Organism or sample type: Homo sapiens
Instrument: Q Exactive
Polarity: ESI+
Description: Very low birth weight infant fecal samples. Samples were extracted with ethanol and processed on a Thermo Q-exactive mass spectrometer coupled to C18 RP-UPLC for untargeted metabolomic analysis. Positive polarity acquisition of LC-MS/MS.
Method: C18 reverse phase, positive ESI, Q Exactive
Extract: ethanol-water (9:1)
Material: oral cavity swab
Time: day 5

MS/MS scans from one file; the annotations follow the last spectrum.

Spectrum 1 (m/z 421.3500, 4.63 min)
intense (30-100%): [57.0704 [C4H9+], 71.0859 [C5H11+], 85.1013 [C6H13+], 89.0598, 133.0859]
moderate (10-30%): [239.1490 [C10H23O6+ (loss of C13H26)]]
faint (0-10%): [69.0702 [C5H9+], 72.0892, 73.0651 [C4H9O+], 83.0857 [C6H11+], 90.0631, 97.1012 [C7H13+], 99.1169 [C7H15+], 101.0234, 111.1169 [C8H15+], 113.1325 [C8H17+], 134.0892, 151.0966 [C6H15O4+], 177.1122, 195.1227 [C8H19O5+], 377.3264, 421.3522 [C23H49O6+ (precursor)]]
Spectrum 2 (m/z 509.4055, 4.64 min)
intense (30-100%): [57.0704 [C4H9+], 71.0858 [C5H11+], 89.0598, 133.0859]
moderate (10-30%): [85.1013 [C6H13+], 177.1121]
faint (0-10%): [69.0702 [C5H9+], 73.0650 [C4H9O+], 83.0857, 87.0441 [C4H7O2+], 90.0630, 97.1013, 99.1168, 111.1169, 113.1323, 117.0910 [C6H13O2+], 134.0892, 283.1749, 327.2009, 447.3464, 465.3779]
Spectrum 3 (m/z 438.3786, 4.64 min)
intense (30-100%): [57.0704 [C4H9+], 71.0859 [C5H11+], 85.1013 [C6H13+], 89.0598, 133.0859, 239.1490 [C10H23O6+ (loss of C13H29N)]]
moderate (10-30%): [177.1122, 421.3524 [C23H49O6+ (loss of NH3)]]
faint (0-10%): [69.0702 [C5H9+], 72.0892, 73.0651, 86.1046, 90.0631, 97.1012, 99.1168 [C7H15+], 111.1169, 113.1325, 134.0892, 151.0965 [C6H15O4+], 195.1225, 240.1522, 422.3558]
Spectrum 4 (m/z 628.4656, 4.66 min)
intense (30-100%): [57.0704 [C4H9+], 71.0859 [C5H11+], 85.1013 [C6H13+], 89.0598 [C4H9O2+], 103.0390 [C4H7O3+], 133.0859 [C6H13O3+]]
moderate (10-30%): [59.0496 [C3H7O+], 87.0442 [C4H7O2+], 103.0754 [C5H11O2+], 131.0704 [C6H11O3+], 147.0653 [C6H11O4+], 177.1122 [C8H17O4+]]
faint (0-10%): [69.0702 [C5H9+], 73.0651 [C4H9O+], 83.0857 [C6H11+], 99.1169 [C7H15+], 111.1169 [C8H15+], 117.0911 [C6H13O2+], 175.0967 [C8H15O4+], 191.0913 [C8H15O5+], 235.1174 [C10H19O6+], 447.3477]
Spectrum 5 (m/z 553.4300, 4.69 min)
intense (30-100%): [57.0704 [C4H9+], 71.0858 [C5H11+], 89.0598 [C4H9O2+], 133.0859 [C6H13O3+]]
moderate (10-30%): [85.1013 [C6H13+], 177.1122 [C8H17O4+]]
faint (0-10%): [69.0702, 73.0651 [C4H9O+], 83.0857, 87.0441 [C4H7O2+], 90.0630, 97.1012, 99.1168, 111.1169, 113.1325, 117.0910 [C6H13O2+], 134.0892, 447.3471]

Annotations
1 (421.3500): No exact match. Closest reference: Laureth-5, CCCCCCCCCCCCOCCOCCOCCOCCOCCO ([M+H]+ 407.3367), shifted by +14.0157 (+CH2). Formula C23H48O6, [M+H]+. Likely change: one more CH2 (methylated form or homolog). The scaffold is a hypothesis. May be an in-source fragment of 3.
2 (509.4055): Ion formula C27H57O8+; adduct and structure open. This ion alone may not settle the call.
3 (438.3786): Likely formula C23H48O6 ([M+NH4]+, ion C23H52NO6+).
Ranked candidates for C23H48O6 [M+NH4]+: 2-[2-[2-[2-(2-tridecoxyethoxy)ethoxy]ethoxy]ethoxy]ethanol, CCCCCCCCCCCCCOCCOCCOCCOCCOCCO (0.30); none of these (0.70)
4 (628.4656): Likely formula C31H62O11 ([M+NH4]+, ion C31H66NO11+).
Ranked candidates for C31H62O11 [M+NH4]+: CCCCCCCCCCCCCOCCOCCOCCOCCOCCOCCOCCOCCOCC(=O)O (0.49); none of these (0.51)
5 (553.4300): Likely formula C29H60O9 ([M+H]+, ion C29H61O9+).
Ranked candidates for C29H60O9 [M+H]+: CCCCCCCCCCCCCOCCOCCOCCOCCOCCOCCOCCOCCO (0.27); CCCCCCC(C)CCCCCOCCOCCOCCOCCOCCOCCOCCOCCO (in silico) (0.03); none of these (0.70)
